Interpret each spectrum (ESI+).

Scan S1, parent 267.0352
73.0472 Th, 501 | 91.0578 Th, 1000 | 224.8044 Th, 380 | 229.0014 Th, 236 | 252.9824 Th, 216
Unknown. Observed at 9.1 min.

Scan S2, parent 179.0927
59.0499 Th, 32 | 68.0499 Th, 78 "C4H6N+ (loss of C4H5N3O)" | 69.0453 Th, 20 | 95.0607 Th, 379 "C5H7N2+ (loss of C3H4N2O)" | 110.0715 Th, 33 | 119.0855 Th, 23 | 120.0557 Th, 42 "C6H6N3+ (loss of C2H5NO)" | 137.0821 Th, 1000 "C6H9N4+ (loss of C2H2O)" | 161.0820 Th, 21 | 161.0959 Th, 23 | 164.0401 Th, 14 | 179.0923 Th, 102 "precursor"
The ion is C8H11N4O+. Confidence 1.00. Observed at 9.1 min.

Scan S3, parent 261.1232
53.0559 Th, 44 | 70.0657 Th, 874 "C4H8N+ pyrrolinium (proline/pyrrolidine immonium)" | 81.9437 Th, 36 | 98.0605 Th, 179 "C5H8NO+ (loss of C9H9NO2)" | 107.0495 Th, 339 "C7H7O+ hydroxybenzyl" | 136.0756 Th, 1000 "C8H10NO+ tyrosine immonium" | 147.0439 Th, 51 "C9H7O2+ (loss of C5H10N2O)" | 154.0732 Th, 76 | 155.0814 Th, 163 "C7H11N2O2+ from *C1N=C(O)C2CCCN2C1=O" | 159.0112 Th, 40 | 220.2567 Th, 203 | 233.1295 Th, 48 "C13H17N2O2+ (loss of CO)" | 261.1237 Th, 392 "precursor"
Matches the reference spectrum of cyclo(tyrosyl-prolyl). Formula C14H16N2O3, ion [M+H]+, structure O=C1C(Cc2ccc(O)cc2)N=C(O)C2CCCN12. Belongs to Carboxylic acids and derivatives. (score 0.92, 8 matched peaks). Observed at 9.1 min.

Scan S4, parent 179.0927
55.0682 Th, 16 | 59.0498 Th, 30 | 68.0500 Th, 67 "C4H6N+ (loss of C4H5N3O)" | 95.0607 Th, 341 "C5H7N2+ (loss of C3H4N2O)" | 96.0555 Th, 18 | 110.0713 Th, 37 | 120.0554 Th, 53 "C6H6N3+ (loss of C2H5NO)" | 121.0648 Th, 16 | 137.0821 Th, 1000 "C6H9N4+ (loss of C2H2O)" | 161.0823 Th, 32 | 161.0958 Th, 20 | 179.0921 Th, 89 "precursor"
The ion is C8H11N4O+. Confidence 1.00. Observed at 9.2 min.

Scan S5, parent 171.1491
50.9285 Th, 19 | 55.0549 Th, 113 "C4H7+ (loss of C5H12N2O)" | 69.0701 Th, 51 "C5H9+ (loss of C4H10N2O)" | 72.0450 Th, 976 "C3H6NO+ (loss of C6H13N)" | 83.0860 Th, 285 "C6H11+ (loss of C3H8N2O)" | 89.0714 Th, 1000 "C3H9N2O+ (loss of C6H10)" | 171.1492 Th, 824 "precursor"
C9H19N2O+; most likely C9H18N2O as [M+H]+. No structure assigned. Confidence 0.90. Observed at 9.2 min.
Chance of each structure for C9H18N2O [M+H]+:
  3-Cyclohexyl-1,1-dimethylurea, CN(C)C(=O)NC1CCCCC1 0.28
  not listed 0.72

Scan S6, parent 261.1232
70.0657 Th, 987 "C4H8N+ pyrrolinium (proline/pyrrolidine immonium)" | 98.0605 Th, 219 "C5H8NO+ (loss of C9H9NO2)" | 107.0493 Th, 368 "C7H7O+ hydroxybenzyl" | 113.0711 Th, 67 "C5H9N2O+ (loss of C9H8O2)" | 120.0809 Th, 46 | 136.0757 Th, 1000 "C8H10NO+ tyrosine immonium" | 154.0733 Th, 115 "C7H10N2O2+•" | 155.0816 Th, 188 "C7H11N2O2+ from *C1N=C(O)C2CCCN2C1=O" | 197.8580 Th, 38 | 224.7843 Th, 74 | 224.8042 Th, 52 | 233.1284 Th, 72 "C13H17N2O2+ (loss of CO)" | 261.1230 Th, 431 "precursor"
[M+H]+ of cyclo(tyrosyl-prolyl) (C14H16N2O3); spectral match. N12CCCC1C(O)=NC(Cc1ccc(O)cc1)C2=O Regioisomers cannot be ruled out by MS2. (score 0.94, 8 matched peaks). Observed at 9.2 min.

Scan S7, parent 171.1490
55.0548 Th, 142 "C4H7+ (loss of C5H12N2O)" | 69.0704 Th, 23 | 72.0449 Th, 959 "C3H6NO+ (loss of C6H13N)" | 72.0813 Th, 38 | 83.0860 Th, 297 "C6H11+ (loss of C3H8N2O)" | 89.0714 Th, 1000 "C3H9N2O+ (loss of C6H10)" | 102.8513 Th, 18 | 171.1491 Th, 804 "precursor"
C9H19N2O+; most likely C9H18N2O as [M+H]+. No structure assigned. Confidence 0.90. Observed at 9.3 min.
Chance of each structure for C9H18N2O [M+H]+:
  3-Cyclohexyl-1,1-dimethylurea, CN(C)C(=O)NC1CCCCC1 0.28
  not listed 0.72

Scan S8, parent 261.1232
70.0657 Th, 985 "C4H8N+ pyrrolinium (proline/pyrrolidine immonium)" | 78.0933 Th, 44 | 82.9561 Th, 44 | 91.0544 Th, 47 | 98.0602 Th, 287 "C5H8NO+ (loss of C9H9NO2)" | 107.0493 Th, 444 "C7H7O+ hydroxybenzyl" | 119.0491 Th, 54 "C8H7O+ (loss of C6H10N2O2)" | 136.0756 Th, 1000 "C8H10NO+ tyrosine immonium" | 147.0438 Th, 90 "C9H7O2+ (loss of C5H10N2O)" | 154.0740 Th, 78 | 155.0815 Th, 170 "C7H11N2O2+ from *C1N=C(O)C2CCCN2C1=O" | 196.7967 Th, 50 | 224.7863 Th, 90 | 224.8096 Th, 68 | 233.1281 Th, 67 "C13H17N2O2+ (loss of CO)" | 261.1236 Th, 452 "precursor"
cyclo(tyrosyl-prolyl), C14H16N2O3, [M+H]+, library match (level 2). SMILES O=C1C(Cc2ccc(O)cc2)N=C(O)C2CCCN12. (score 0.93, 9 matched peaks). Observed at 9.3 min.

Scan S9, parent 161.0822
54.0345 Th, 137 "C3H4N+ (loss of C5H5N3)" | 67.0296 Th, 106 "C3H3N2+ (loss of C5H6N2)" | 68.0501 Th, 538 "C4H6N+ (loss of C4H3N3)" | 69.0453 Th, 134 "C3H5N2+ (loss of C5H4N2)" | 79.0296 Th, 228 "C4H3N2+ (loss of C4H6N2)" | 92.0498 Th, 94 "C6H6N+ (loss of C2H3N3)" | 93.0451 Th, 832 "C5H5N2+ (loss of C3H4N2)" | 95.0609 Th, 254 "C5H7N2+ (loss of C3H2N2)" | 96.0448 Th, 265 | 107.0607 Th, 85 "C6H7N2+ (loss of C2H2N2)" | 108.0559 Th, 84 "C5H6N3+ (loss of C3H3N)" | 111.0555 Th, 95 | 119.0606 Th, 166 "C7H7N2+ (loss of CH2N2)" | 120.0558 Th, 869 "C6H6N3+ (loss of C2H3N)" | 121.0637 Th, 272 "C6H7N3+•" | 133.0647 Th, 610 | 134.0712 Th, 200 "C7H8N3+ (loss of HCN)" | 161.0820 Th, 1000 "precursor"
The ion is C8H9N4+. Confidence 1.00. Observed at 9.4 min.

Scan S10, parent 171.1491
55.0550 Th, 128 "C4H7+ (loss of C5H12N2O)" | 69.0701 Th, 27 | 72.0449 Th, 875 "C3H6NO+ (loss of C6H13N)" | 72.0814 Th, 23 | 83.0860 Th, 237 "C6H11+ (loss of C3H8N2O)" | 84.0450 Th, 21 | 86.0969 Th, 22 | 89.0713 Th, 1000 "C3H9N2O+ (loss of C6H10)" | 146.8993 Th, 19 | 171.1491 Th, 744 "precursor"
C9H19N2O+; most likely C9H18N2O as [M+H]+. No structure assigned. Confidence 0.90. Observed at 9.4 min.
Chance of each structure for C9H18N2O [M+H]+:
  3-Cyclohexyl-1,1-dimethylurea, CN(C)C(=O)NC1CCCCC1 0.28
  not listed 0.72

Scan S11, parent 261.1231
70.0657 Th, 1000 "C4H8N+ pyrrolinium (proline/pyrrolidine immonium)" | 98.0605 Th, 253 "C5H8NO+ (loss of C9H9NO2)" | 107.0495 Th, 305 "C7H7O+ hydroxybenzyl" | 136.0757 Th, 967 "C8H10NO+ tyrosine immonium" | 154.0735 Th, 67 | 155.0816 Th, 151 "C7H11N2O2+ from *C1N=C(O)C2CCCN2C1=O" | 224.7898 Th, 87 | 233.1283 Th, 71 "C13H17N2O2+ (loss of CO)" | 261.1228 Th, 400 "precursor"
C14H16N2O3, seen as [M+H]+. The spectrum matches cyclo(tyrosyl-prolyl), O=C1C(Cc2ccc(O)cc2)N=C(O)C2CCCN12 (MSI level 2). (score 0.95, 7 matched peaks). Observed at 9.4 min.

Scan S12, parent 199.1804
55.0550 Th, 45 "C4H7+ (loss of C7H16N2O)" | 62.0810 Th, 24 | 69.0707 Th, 40 "C5H9+ (loss of C6H14N2O)" | 72.0449 Th, 85 "C3H6NO+ (loss of C8H17N)" | 74.0970 Th, 1000 "C4H12N+ (loss of C7H11NO)" | 79.0929 Th, 24 | 83.0860 Th, 86 "C6H11+ (loss of C5H12N2O)" | 100.0761 Th, 293 "C5H10NO+ (loss of C6H13N)" | 117.1020 Th, 28 | 199.1802 Th, 251 "precursor"
C11H23N2O+; most likely C11H22N2O as [M+H]+. No structure assigned. Likely class: Organic carbonic acids and derivatives. Confidence 0.96. Observed at 9.4 min.
Chance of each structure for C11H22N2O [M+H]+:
  3-cyclohexyl-1,1-diethylurea, CCN(CC)C(=O)NC1CCCCC1 0.20
  not listed 0.80

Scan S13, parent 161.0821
54.0345 Th, 165 "C3H4N+ (loss of C5H5N3)" | 67.0296 Th, 79 "C3H3N2+ (loss of C5H6N2)" | 68.0502 Th, 517 "C4H6N+ (loss of C4H3N3)" | 69.0453 Th, 93 "C3H5N2+ (loss of C5H4N2)" | 79.0296 Th, 231 "C4H3N2+ (loss of C4H6N2)" | 92.0496 Th, 88 "C6H6N+ (loss of C2H3N3)" | 93.0451 Th, 698 "C5H5N2+ (loss of C3H4N2)" | 95.0606 Th, 199 "C5H7N2+ (loss of C3H2N2)" | 96.0449 Th, 312 | 107.0604 Th, 87 "C6H7N2+ (loss of C2H2N2)" | 111.0550 Th, 85 | 119.0608 Th, 185 "C7H7N2+ (loss of CH2N2)" | 120.0558 Th, 1000 "C6H6N3+ (loss of C2H3N)" | 121.0635 Th, 281 "C6H7N3+•" | 133.0648 Th, 609 | 134.0714 Th, 249 "C7H8N3+ (loss of HCN)" | 136.0507 Th, 62 | 161.0816 Th, 843 "precursor"
The ion is C8H9N4+. Confidence 1.00. Observed at 9.4 min.

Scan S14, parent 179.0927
59.0498 Th, 15 | 68.0500 Th, 72 "C4H6N+ (loss of C4H5N3O)" | 69.0453 Th, 20 | 95.0607 Th, 340 "C5H7N2+ (loss of C3H4N2O)" | 96.0558 Th, 21 | 110.0717 Th, 44 "C5H8N3+ (loss of C3H3NO)" | 120.0558 Th, 36 | 137.0821 Th, 1000 "C6H9N4+ (loss of C2H2O)" | 161.0822 Th, 38 | 179.0920 Th, 81 "precursor"
The ion is C8H11N4O+. Confidence 1.00. Observed at 9.4 min.

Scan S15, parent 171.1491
55.0549 Th, 110 "C4H7+ (loss of C5H12N2O)" | 69.0703 Th, 41 "C5H9+ (loss of C4H10N2O)" | 72.0449 Th, 885 "C3H6NO+ (loss of C6H13N)" | 72.0809 Th, 22 | 83.0860 Th, 281 "C6H11+ (loss of C3H8N2O)" | 86.0964 Th, 22 | 89.0713 Th, 1000 "C3H9N2O+ (loss of C6H10)" | 171.1491 Th, 780 "precursor"
C9H19N2O+; most likely C9H18N2O as [M+H]+. No structure assigned. Confidence 0.90. Observed at 9.5 min.
Chance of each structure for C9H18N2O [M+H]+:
  3-Cyclohexyl-1,1-dimethylurea, CN(C)C(=O)NC1CCCCC1 0.28
  not listed 0.72

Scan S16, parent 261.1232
69.0436 Th, 39 | 70.0657 Th, 1000 "C4H8N+ pyrrolinium (proline/pyrrolidine immonium)" | 98.0604 Th, 287 "C5H8NO+ (loss of C9H9NO2)" | 107.0493 Th, 308 "C7H7O+ hydroxybenzyl" | 109.8560 Th, 38 | 113.0705 Th, 67 "C5H9N2O+ (loss of C9H8O2)" | 136.0756 Th, 962 "C8H10NO+ tyrosine immonium" | 154.0727 Th, 99 | 155.0811 Th, 186 "C7H11N2O2+ from *C1N=C(O)C2CCCN2C1=O" | 188.1063 Th, 83 "C12H14NO+ (loss of C2H3NO2)" | 224.8003 Th, 112 | 233.1284 Th, 89 "C13H17N2O2+ (loss of CO)" | 261.1228 Th, 398 "precursor"
[M+H]+ of cyclo(tyrosyl-prolyl) (C14H16N2O3); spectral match. O=C1C(Cc2ccc(O)cc2)N=C(O)C2CCCN12. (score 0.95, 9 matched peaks). Observed at 9.5 min.

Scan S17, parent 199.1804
55.0549 Th, 26 | 69.0703 Th, 47 "C5H9+ (loss of C6H14N2O)" | 72.0448 Th, 53 "C3H6NO+ (loss of C8H17N)" | 74.0970 Th, 1000 "C4H12N+ (loss of C7H11NO)" | 83.0858 Th, 57 "C6H11+ (loss of C5H12N2O)" | 91.0837 Th, 23 | 100.0760 Th, 298 "C5H10NO+ (loss of C6H13N)" | 100.1349 Th, 21 | 199.1805 Th, 191 "precursor"
C11H23N2O+; most likely C11H22N2O as [M+H]+. No structure assigned. Likely class: Organic carbonic acids and derivatives. Confidence 0.96. Observed at 9.5 min.
Chance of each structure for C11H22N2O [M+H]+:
  3-cyclohexyl-1,1-diethylurea, CCN(CC)C(=O)NC1CCCCC1 0.20
  not listed 0.80

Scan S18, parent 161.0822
54.0345 Th, 235 "C3H4N+ (loss of C5H5N3)" | 68.0501 Th, 605 "C4H6N+ (loss of C4H3N3)" | 69.0452 Th, 102 "C3H5N2+ (loss of C5H4N2)" | 79.0297 Th, 273 "C4H3N2+ (loss of C4H6N2)" | 92.0496 Th, 79 "C6H6N+ (loss of C2H3N3)" | 93.0452 Th, 965 "C5H5N2+ (loss of C3H4N2)" | 94.0528 Th, 70 | 95.0609 Th, 196 "C5H7N2+ (loss of C3H2N2)" | 96.0449 Th, 292 | 107.0603 Th, 74 "C6H7N2+ (loss of C2H2N2)" | 108.0555 Th, 93 "C5H6N3+ (loss of C3H3N)" | 111.0552 Th, 133 | 119.0606 Th, 235 "C7H7N2+ (loss of CH2N2)" | 120.0558 Th, 1000 "C6H6N3+ (loss of C2H3N)" | 121.0635 Th, 332 "C6H7N3+•" | 133.0648 Th, 638 | 134.0715 Th, 209 "C7H8N3+ (loss of HCN)" | 161.0817 Th, 971 "precursor"
The ion is C8H9N4+. Confidence 1.00. Observed at 9.5 min.

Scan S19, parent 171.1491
55.0549 Th, 132 "C4H7+ (loss of C5H12N2O)" | 69.0705 Th, 25 | 72.0450 Th, 895 "C3H6NO+ (loss of C6H13N)" | 83.0860 Th, 284 "C6H11+ (loss of C3H8N2O)" | 89.0714 Th, 1000 "C3H9N2O+ (loss of C6H10)" | 133.8345 Th, 22 | 171.1490 Th, 784 "precursor"
C9H19N2O+; most likely C9H18N2O as [M+H]+. No structure assigned. Confidence 0.90. Observed at 9.6 min.
Chance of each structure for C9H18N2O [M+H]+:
  3-Cyclohexyl-1,1-dimethylurea, CN(C)C(=O)NC1CCCCC1 0.28
  not listed 0.72

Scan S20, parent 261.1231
50.9834 Th, 42 | 57.9358 Th, 40 | 70.0658 Th, 1000 "C4H8N+ pyrrolinium (proline/pyrrolidine immonium)" | 98.0606 Th, 243 "C5H8NO+ (loss of C9H9NO2)" | 98.0662 Th, 49 | 107.0494 Th, 344 "C7H7O+ hydroxybenzyl" | 113.0710 Th, 67 "C5H9N2O+ (loss of C9H8O2)" | 134.9911 Th, 54 | 136.0758 Th, 976 "C8H10NO+ tyrosine immonium" | 147.0439 Th, 65 "C9H7O2+ (loss of C5H10N2O)" | 154.0735 Th, 152 "C7H10N2O2+•" | 155.0814 Th, 181 "C7H11N2O2+ from *C1N=C(O)C2CCCN2C1=O" | 222.0906 Th, 172 | 222.8783 Th, 48 | 233.1276 Th, 95 | 253.8103 Th, 46 | 261.1231 Th, 415 "precursor"
Putatively cyclo(tyrosyl-prolyl) (C14H16N2O3, [M+H]+): C1CCC2C(O)=NC(Cc3ccc(O)cc3)C(=O)N12. Belongs to Carboxylic acids and derivatives. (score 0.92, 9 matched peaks). Observed at 9.6 min.

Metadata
Organism or sample type: Escherichia coli
Acquired on: Q Exactive HF
Preparation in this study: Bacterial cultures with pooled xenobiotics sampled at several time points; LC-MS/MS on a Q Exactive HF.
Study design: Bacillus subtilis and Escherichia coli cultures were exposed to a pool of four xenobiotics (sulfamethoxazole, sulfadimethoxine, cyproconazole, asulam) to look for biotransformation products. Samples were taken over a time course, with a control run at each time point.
Method: Q Exactive HF
Time: time point 5
Title: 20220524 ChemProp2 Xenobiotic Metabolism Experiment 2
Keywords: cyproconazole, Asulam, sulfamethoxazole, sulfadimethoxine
